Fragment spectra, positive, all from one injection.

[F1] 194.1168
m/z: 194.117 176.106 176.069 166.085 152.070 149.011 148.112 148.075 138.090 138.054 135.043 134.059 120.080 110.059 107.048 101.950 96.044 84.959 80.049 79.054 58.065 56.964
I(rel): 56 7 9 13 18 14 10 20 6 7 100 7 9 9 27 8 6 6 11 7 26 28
assignment: [precursor] [C11H14NO+ (loss of H2O)] - [C9H12NO2+ (loss of C2H4)] [C8H10NO2+ (loss of C3H6)] - [C10H14N+ (loss of CH2O2)] [C9H10NO+ (loss of C2H6O)] [C8H12NO+ (loss of C3H4O)] [C7H8NO2+ (loss of C4H8)] [C8H7O2+ (loss of C3H9N)] [C8H8NO+ (loss of C3H8O)] [C8H10N+ (loss of C3H6O2)] [C6H8NO+ (loss of C5H8O)] [C7H7O+ (loss of C4H9NO)] - [C5H6NO+ (loss of C6H10O)] - [C5H6N+] [C6H7+] [C3H8N+] -
Call: Ion formula C11H16NO2+; adduct and structure open. RT = 4.7 min.
Chance of each structure for C11H17NO3 [M+H-H2O]+: isoproterenol, CC(C)NCC(O)c1ccc(O)c(O)c1 15%; not listed 85%

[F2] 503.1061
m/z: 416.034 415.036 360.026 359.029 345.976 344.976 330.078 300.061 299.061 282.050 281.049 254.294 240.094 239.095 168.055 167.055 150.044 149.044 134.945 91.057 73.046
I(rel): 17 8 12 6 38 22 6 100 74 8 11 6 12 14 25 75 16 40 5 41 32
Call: No confident match or formula. RT = 4.7 min

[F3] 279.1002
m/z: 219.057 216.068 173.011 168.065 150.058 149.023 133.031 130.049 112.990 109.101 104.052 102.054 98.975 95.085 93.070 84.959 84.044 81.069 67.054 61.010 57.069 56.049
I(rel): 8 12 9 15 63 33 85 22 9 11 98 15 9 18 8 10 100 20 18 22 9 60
assignment: - - - [C8H10NO3+] [C5H12NO2S+] [C8H5O3+] [C5H9O2S+] [C5H8NO3+] - - [C4H10NS+] [C4H8NO2+] - - - - [C4H6NO+] - - [C2H5S+] - [C3H6N+]
Call: C10H18N2O5S, [M+H]+: gamma-Glutamylmethionine or an isomer (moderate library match). CSCCC(NC(=O)CCC(N)C(=O)O)C(=O)O. RT = 4.7 min

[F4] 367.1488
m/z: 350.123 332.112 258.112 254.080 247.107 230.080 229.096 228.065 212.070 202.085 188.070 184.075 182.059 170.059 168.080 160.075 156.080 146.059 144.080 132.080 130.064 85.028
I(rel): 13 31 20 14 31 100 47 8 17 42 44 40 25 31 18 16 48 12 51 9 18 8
assignment: - - [C15H16NO3+] - - [C13H12NO3+] [C13H13N2O2+] - - [C12H12NO2+] [C11H10NO2+] [C12H10NO+] [C12H8NO+] [C11H8NO+] [C12H10N+] [C10H10NO+] [C11H10N+] [C9H8NO+] [C10H10N+] [C9H10N+] [C9H8N+] [C4H5O2+]
Call: C17H22N2O7, [M+H]+: 1-beta-D-Glucopyranosyl-L-tryptophan or an isomer (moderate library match). NC(Cc1cn(C2OC(CO)C(O)C(O)C2O)c2ccccc12)C(=O)O. RT = 4.8 min

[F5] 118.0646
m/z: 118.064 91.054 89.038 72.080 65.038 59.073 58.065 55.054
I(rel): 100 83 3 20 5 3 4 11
assignment: [precursor] [C7H7+ (loss of HCN)] - - [C5H5+ (loss of C3H3N)] - - -
Call: Ion formula C8H8N+; adduct and structure open. RT = 5.0 min

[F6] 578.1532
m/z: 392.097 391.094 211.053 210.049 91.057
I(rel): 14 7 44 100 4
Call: No annotation. RT = 5.1 min

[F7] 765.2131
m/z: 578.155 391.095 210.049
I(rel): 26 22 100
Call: Unassigned. RT = 5.1 min

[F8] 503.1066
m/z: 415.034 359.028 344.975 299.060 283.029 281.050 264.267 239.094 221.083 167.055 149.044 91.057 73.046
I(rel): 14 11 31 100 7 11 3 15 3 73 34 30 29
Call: Unknown. RT = 5.1 min

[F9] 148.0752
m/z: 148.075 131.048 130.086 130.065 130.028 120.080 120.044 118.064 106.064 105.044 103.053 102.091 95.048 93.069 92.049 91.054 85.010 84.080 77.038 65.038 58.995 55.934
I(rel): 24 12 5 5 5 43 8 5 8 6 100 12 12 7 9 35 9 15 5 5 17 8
assignment: [precursor] [C9H7O+ (loss of NH3)] - [C9H8N+ (loss of H2O)] - [C8H10N+ (loss of CO)] [C7H6NO+ (loss of C2H4)] [C8H8N+ (loss of CH2O)] [C7H8N+ (loss of C2H2O)] - [C8H7+ (loss of CH3NO)] - [C6H7O+ (loss of C3H3N)] [C7H9+ (loss of C2HNO)] [C6H6N+ (loss of C3H4O)] [C7H7+ (loss of C2H3NO)] - - [C6H5+ (loss of C3H5NO)] [C5H5+ (loss of C4H5NO)] - -
Call: Ion formula C9H10NO+; adduct and structure open. RT = 5.1 min

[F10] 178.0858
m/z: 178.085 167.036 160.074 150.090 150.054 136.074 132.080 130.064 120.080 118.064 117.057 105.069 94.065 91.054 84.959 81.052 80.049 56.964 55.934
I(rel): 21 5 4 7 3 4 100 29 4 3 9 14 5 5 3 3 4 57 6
assignment: [precursor] - [C10H10NO+ (loss of H2O)] [C9H12NO+ (loss of CO)] - - [C9H10N+ (loss of CH2O2)] [C9H8N+ (loss of CH4O2)] [C8H10N+ (loss of C2H2O2)] - - [C8H9+ (loss of C2H3NO2)] [C6H8N+ (loss of C4H4O2)] [C7H7+ (loss of C3H5NO2)] - - [C5H6N+ (loss of C5H6O2)] - -
Call: Ion formula C10H12NO2+; adduct and structure open. RT = 5.1 min

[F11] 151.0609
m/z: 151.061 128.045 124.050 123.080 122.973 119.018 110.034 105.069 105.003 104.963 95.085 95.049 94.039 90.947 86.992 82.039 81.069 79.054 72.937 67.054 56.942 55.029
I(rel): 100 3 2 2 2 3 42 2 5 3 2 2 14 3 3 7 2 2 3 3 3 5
assignment: [precursor] - [C5H6N3O+ (loss of HCN)] - - - [C4H4N3O+ (loss of C2H3N)] - - - - - [C4H4N3+ (loss of C2H3NO)] - - [C3H4N3+ (loss of C3H3NO)] - - - - - [C2H3N2+ (loss of C4H4N2O)]
Call: Ion formula C6H7N4O+; adduct and structure open. RT = 5.1 min

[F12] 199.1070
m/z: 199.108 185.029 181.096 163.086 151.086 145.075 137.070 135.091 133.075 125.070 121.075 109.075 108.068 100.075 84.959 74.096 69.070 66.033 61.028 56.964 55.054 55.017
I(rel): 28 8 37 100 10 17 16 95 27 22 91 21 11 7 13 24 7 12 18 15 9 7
assignment: [precursor] - [C9H13N2O2+ (loss of H2O)] [C9H11N2O+ (loss of 2 H2O)] [C8H11N2O+ (loss of CH4O2)] [C9H9N2+ (loss of 3 H2O)] [C7H9N2O+ (loss of C2H6O2)] [C8H11N2+ (loss of CH2O2 + H2O)] [C8H9N2+ (loss of CH6O3)] [C6H9N2O+ (loss of C3H6O2)] [C7H9N2+ (loss of C2H6O3)] [C6H9N2+ (loss of C3H6O3)] [C6H8N2+•] [C5H10NO+ (loss of C4H5NO2)] - [C4H12N+] [C5H9+] [C4H4N+] [C2H5O2+] - [C4H7+] [C3H3O+]
Call: C9H15N2O3+; most likely C9H14N2O3 as [M+H]+. No structure assigned. RT = 5.2 min.
Chance of each structure for C9H14N2O3 [M+H]+: 2-Methyl-3-(2',3',4'-trihydroxybutyl)pyrazine, Cc1nccnc1CC(O)C(O)CO 27%; 4-(6-methylpyrazin-2-yl)butane-1,2,3-triol, Cc1cncc(CC(O)C(O)CO)n1 12%; not listed 61%

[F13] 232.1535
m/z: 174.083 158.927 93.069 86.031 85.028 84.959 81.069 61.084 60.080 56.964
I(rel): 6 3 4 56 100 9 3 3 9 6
assignment: - - - - [C4H5O2+] - - - [C3H10N+] -
Call: acylcarnitine; CAR 4:0; C11H21NO4; [M+H]+. Branching and the place of the chain on the backbone are not determined. RT = 5.3 min

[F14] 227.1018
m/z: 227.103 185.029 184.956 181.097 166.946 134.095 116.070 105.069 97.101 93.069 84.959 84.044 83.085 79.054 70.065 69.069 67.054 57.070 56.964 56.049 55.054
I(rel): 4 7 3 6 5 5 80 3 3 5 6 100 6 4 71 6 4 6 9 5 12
assignment: [precursor] - - [C9H13N2O2+ (loss of CH2O2)] - - [C5H10NO2+] - - - - [C4H6NO+] - - [C4H8N+] - - - - [C3H6N+] -
Call: C10H14N2O4, [M+H]+: PyroGlu-Pro or an isomer (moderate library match). O=C1CCC(C(=O)N2CCCC2C(=O)O)N1. RT = 5.4 min

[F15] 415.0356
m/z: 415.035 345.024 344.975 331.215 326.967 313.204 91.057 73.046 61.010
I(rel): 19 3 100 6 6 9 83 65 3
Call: Unassigned. RT = 5.4 min

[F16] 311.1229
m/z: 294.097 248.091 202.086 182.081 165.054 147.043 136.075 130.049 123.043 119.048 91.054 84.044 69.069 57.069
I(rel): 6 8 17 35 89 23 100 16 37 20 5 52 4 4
assignment: - - [C12H12NO2+] [C9H12NO3+ (piece *NC(Cc1ccc(O)cc1)C(=O)O)] [C9H9O3+ (piece *C(Cc1ccc(O)cc1)C(=O)O)] [C9H7O2+] [C8H10NO+ tyrosine immonium] [C5H8NO3+ (piece *C(=O)CCC(N)C(=O)O)] [C7H7O2+] [C8H7O+] [C7H7+ benzyl/tropylium] [C4H6NO+] - -
Call: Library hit: Glutamyltyrosine; C14H18N2O6; [M+H]+; NC(CCC(=O)NC(Cc1ccc(O)cc1)C(=O)O)C(=O)O. RT = 5.5 min

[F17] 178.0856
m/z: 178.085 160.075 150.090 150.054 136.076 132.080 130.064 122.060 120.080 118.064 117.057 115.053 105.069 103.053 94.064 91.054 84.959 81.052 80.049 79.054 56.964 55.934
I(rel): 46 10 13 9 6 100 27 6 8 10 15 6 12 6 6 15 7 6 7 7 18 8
assignment: [precursor] [C10H10NO+ (loss of H2O)] [C9H12NO+ (loss of CO)] [C8H8NO2+ (loss of C2H4)] [C8H10NO+ (loss of C2H2O)] [C9H10N+ (loss of CH2O2)] [C9H8N+ (loss of CH4O2)] [C7H8NO+ (loss of C3H4O)] [C8H10N+ (loss of C2H2O2)] [C8H8N+ (loss of C2H4O2)] [C8H7N+•] [C9H7+ (loss of CH5NO2)] [C8H9+ (loss of C2H3NO2)] [C8H7+ (loss of C2H5NO2)] [C6H8N+ (loss of C4H4O2)] [C7H7+ (loss of C3H5NO2)] - - [C5H6N+ (loss of C5H6O2)] [C6H7+ (loss of C4H5NO2)] - -
Call: Ion formula C10H12NO2+; adduct and structure open. RT = 5.5 min

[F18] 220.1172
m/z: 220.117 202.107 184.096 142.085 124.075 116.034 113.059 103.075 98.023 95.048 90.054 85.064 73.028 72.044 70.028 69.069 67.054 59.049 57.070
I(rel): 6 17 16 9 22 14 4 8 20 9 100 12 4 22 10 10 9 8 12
assignment: [precursor] [C9H16NO4+ (loss of H2O)] [C9H14NO3+ (loss of 2 H2O)] [C7H12NO2+ (loss of C2H6O3)] [C7H10NO+ (loss of C2H8O4)] [C4H6NO3+ (piece *C(=O)NCCC(=O)O)] [C6H9O2+] [C5H11O2+ (piece *C(O)C(C)(C)CO)] [C4H4NO2+] [C6H7O+] [C3H8NO2+] [C5H9O+] [C3H5O2+] [C3H6NO+] [C3H4NO+] [C5H9+] [C5H7+] [C3H7O+] [C4H9+]
Call: [M+H]+ of pantothenic acid (C9H17NO5); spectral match. CC(C)(CO)C(O)C(=O)NCCC(=O)O. RT = 5.8 min

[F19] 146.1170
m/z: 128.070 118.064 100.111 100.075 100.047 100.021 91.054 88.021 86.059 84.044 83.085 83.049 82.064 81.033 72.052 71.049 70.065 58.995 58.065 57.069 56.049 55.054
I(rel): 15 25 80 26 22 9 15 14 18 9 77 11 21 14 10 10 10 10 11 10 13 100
assignment: - - [C6H14N+ (loss of CH2O2)] [C5H10NO+ (loss of C2H6O)] - - - - [C4H8NO+ (loss of C3H8O)] [C4H6NO+ (loss of C3H10O)] [C6H11+ (loss of CH5NO2)] [C5H7O+ (loss of C2H9NO)] [C5H8N+ (loss of C2H8O2)] - - [C4H7O+ (loss of C3H9NO)] [C4H8N+ (loss of C3H8O2)] - [C3H8N+ (loss of C4H8O2)] [C4H9+ (loss of C3H7NO2)] [C3H6N+ (loss of C4H10O2)] [C4H7+ (loss of C3H9NO2)]
Call: Ion formula C7H16NO2+; adduct and structure open. RT = 6.0 min

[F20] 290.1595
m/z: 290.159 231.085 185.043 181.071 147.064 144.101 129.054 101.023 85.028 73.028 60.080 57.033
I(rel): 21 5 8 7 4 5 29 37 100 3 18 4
assignment: [precursor] [C10H15O6+ (loss of C3H9N)] - - - [C7H14NO2+] [C6H9O3+] [C4H5O3+] [C4H5O2+] - [C3H10N+] -
Call: CAR 6:1;O2, C13H23NO6, [M+H]+; acylcarnitine by its class-specific fragments. RT = 6.1 min

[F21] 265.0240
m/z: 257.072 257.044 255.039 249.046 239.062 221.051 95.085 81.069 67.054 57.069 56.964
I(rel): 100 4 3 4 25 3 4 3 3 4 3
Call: Not annotated. RT = 6.1 min

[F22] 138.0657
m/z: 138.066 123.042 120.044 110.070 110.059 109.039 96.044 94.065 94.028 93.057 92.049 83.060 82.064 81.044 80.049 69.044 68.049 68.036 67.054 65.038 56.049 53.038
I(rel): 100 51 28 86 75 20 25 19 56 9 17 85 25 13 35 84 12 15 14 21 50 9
assignment: [precursor] [C5H5N3O+•] - [C5H8N3+ (loss of CO)] - [C5H5N2O+ (loss of CH3N)] [C5H6NO+ (loss of CH2N2)] - [C5H4NO+ (loss of CH4N2)] - - [C4H7N2+ (loss of C2HNO)] [C5H8N+ (loss of CN2O)] [C4H5N2+ (loss of C2H3NO)] [C5H6N+ (loss of CH2N2O)] [C3H5N2+ (loss of C3H3NO)] [C4H6N+ (loss of C2H2N2O)] - [C5H7+ (loss of CHN3O)] [C5H5+ (loss of CH3N3O)] [C3H6N+ (loss of C3H2N2O)] [C4H5+ (loss of C2H3N3O)]
Call: C6H8N3O+; most likely C6H7N3O as [M+H]+. No structure assigned. RT = 6.1 min

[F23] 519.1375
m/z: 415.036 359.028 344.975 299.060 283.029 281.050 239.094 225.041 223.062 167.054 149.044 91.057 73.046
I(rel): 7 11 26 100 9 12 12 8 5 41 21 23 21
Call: Unknown. RT = 6.2 min

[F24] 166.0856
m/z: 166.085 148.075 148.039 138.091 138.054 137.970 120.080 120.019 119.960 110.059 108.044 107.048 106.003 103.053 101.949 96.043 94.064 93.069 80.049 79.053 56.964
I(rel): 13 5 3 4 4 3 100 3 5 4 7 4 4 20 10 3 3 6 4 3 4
assignment: [precursor] - - - - - [C8H10N+ (loss of CH2O2)] - - - - [C7H7O+ (loss of C2H5NO)] - [C8H7+ (loss of CH5NO2)] - - - [C7H9+ (loss of C2H3NO2)] - [C6H7+ (loss of C3H5NO2)] -
Call: Tentative: Phenylalanine (C9H11NO2, [M+H]+), NC(Cc1ccccc1)C(=O)O, or a close isomer. RT = 6.3 min

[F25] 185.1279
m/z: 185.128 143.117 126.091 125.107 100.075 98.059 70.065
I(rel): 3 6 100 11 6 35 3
assignment: [precursor] [C7H15N2O+ (loss of C2H2O)] [C7H12NO+ (loss of C2H5NO)] [C7H13N2+ (loss of C2H4O2)] [C5H10NO+ (loss of C4H7NO)] [C5H8NO+ (loss of C4H9NO)] -
Call: Ion formula C9H17N2O2+; adduct and structure open. Likely class: Pyrrolidines. RT = 6.3 min

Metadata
Organism or sample type: Homo sapiens
MS platform: Orbitrap Fusion Lumos
Group: suite 1 material C
Material: plasma (NIST RM 8231 suite)
Method: C18 HSS T3, positive mode
Extract: cold ethanol protein precipitation
Study: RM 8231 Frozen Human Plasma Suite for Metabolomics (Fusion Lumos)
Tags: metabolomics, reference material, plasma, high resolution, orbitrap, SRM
